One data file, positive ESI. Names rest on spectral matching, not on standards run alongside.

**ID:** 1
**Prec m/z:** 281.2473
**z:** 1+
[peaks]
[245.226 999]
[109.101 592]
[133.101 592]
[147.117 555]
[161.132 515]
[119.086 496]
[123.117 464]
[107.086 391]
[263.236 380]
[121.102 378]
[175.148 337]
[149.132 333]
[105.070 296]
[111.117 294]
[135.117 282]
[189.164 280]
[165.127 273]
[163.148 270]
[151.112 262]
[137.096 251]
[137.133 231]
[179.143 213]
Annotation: Assigned ions: 245.226 C18H29+, 147.117 C11H15+, 133.101 C10H13+, 109.101 C8H13+. [M+H]+ of C18H32O2. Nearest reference: FA 18:2; the fit is partial. Belongs to fatty acid. RT 410 s.

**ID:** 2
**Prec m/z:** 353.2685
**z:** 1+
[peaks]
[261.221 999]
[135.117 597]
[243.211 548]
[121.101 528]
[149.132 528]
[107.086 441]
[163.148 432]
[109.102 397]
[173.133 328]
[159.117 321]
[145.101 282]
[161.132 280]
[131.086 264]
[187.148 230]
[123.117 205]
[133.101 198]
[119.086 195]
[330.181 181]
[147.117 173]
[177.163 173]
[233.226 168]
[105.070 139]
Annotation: Assigned ions: 261.221 C18H29O+, 243.211 C18H27+, 135.117 C10H15+. Level 3: C21H36O4 | [M+H]+ | MG 18:3 or isomer. Class: monoacylglycerol. RT 416 s.

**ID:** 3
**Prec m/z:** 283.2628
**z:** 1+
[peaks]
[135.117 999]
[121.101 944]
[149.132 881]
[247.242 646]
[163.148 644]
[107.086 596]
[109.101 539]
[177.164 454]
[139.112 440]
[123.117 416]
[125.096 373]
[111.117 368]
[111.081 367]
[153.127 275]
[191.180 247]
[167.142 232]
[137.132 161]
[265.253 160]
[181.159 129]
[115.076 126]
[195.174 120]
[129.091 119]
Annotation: Assigned ions: 149.132 C11H17+, 135.117 C10H15+. C18H34O2, [M+H]+: FA 18:1 or an isomer (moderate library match). (fatty acid). RT 426 s.

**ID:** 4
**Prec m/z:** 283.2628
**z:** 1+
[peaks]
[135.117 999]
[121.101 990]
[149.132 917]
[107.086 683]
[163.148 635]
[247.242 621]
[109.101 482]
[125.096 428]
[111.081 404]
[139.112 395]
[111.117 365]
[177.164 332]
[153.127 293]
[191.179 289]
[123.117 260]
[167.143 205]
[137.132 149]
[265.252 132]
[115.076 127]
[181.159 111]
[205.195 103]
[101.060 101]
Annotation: C18H34O2, [M+H]+: FA 18:1 or an isomer (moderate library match). Double-bond position and branching are not determined. Belongs to fatty acid. RT 435 s.

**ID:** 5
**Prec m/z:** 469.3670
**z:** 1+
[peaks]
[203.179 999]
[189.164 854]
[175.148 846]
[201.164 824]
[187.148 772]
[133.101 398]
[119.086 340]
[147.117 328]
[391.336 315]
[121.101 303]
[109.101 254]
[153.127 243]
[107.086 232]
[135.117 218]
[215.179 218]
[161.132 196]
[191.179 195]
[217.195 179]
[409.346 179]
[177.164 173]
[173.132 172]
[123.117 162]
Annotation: Assigned ions: 203.179 C15H23+, 189.164 C14H21+. [M+H]+ of C31H48O3. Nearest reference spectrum methyl betulonate, C=C(C)C1CCC2(C(=O)OC)CCC3(C)C(CCC4C5(C)CCC(=O)C(C)(C)C5CCC43C)C12; the fit is partial, so an isomer is as likely. Class: Lipids and lipid-like molecules / Prenol lipids. RT 436 s.

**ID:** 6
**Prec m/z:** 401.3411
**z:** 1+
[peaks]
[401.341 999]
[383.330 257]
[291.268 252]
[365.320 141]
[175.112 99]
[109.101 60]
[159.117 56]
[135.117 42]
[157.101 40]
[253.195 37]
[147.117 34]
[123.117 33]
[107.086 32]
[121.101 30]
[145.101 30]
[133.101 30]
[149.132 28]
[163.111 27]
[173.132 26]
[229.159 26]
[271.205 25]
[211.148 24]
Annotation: Assigned ions: 383.330 C27H43O+, 365.320 C27H41+, 175.112 C12H15O+. C27H44O2, [M+H]+: 7-Oxocholesterol or an isomer (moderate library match). CC(C)CCCC(C)C1CCC2C3C(=O)C=C4CC(O)CCC4(C)C3CCC12C. (Lipids and lipid-like molecules / Steroids and steroid derivatives). RT 441 s.

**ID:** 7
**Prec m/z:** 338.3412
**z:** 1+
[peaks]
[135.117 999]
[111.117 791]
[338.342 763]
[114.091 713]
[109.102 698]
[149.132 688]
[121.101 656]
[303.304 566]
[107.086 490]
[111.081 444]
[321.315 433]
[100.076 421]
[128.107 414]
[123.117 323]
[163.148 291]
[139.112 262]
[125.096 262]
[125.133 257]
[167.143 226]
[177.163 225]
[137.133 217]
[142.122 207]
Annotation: Peaks explained: 135.117 C10H15+, 111.117 C8H15+. Lipid FA 22:1 amide (C22H43NO, [M+H]+), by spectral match. (fatty acid amide). RT 464 s.

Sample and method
Organisms in the study include: Homo sapiens, Felis catus
Acquired on: qExactive
Run details: extract: 70% methanol swab extract; method: C18 reversed phase, positive mode, QExactive, data-dependent MS/MS
Title: Fermentation Festival Samples GNPS
Tags: Fermentation
MassIVE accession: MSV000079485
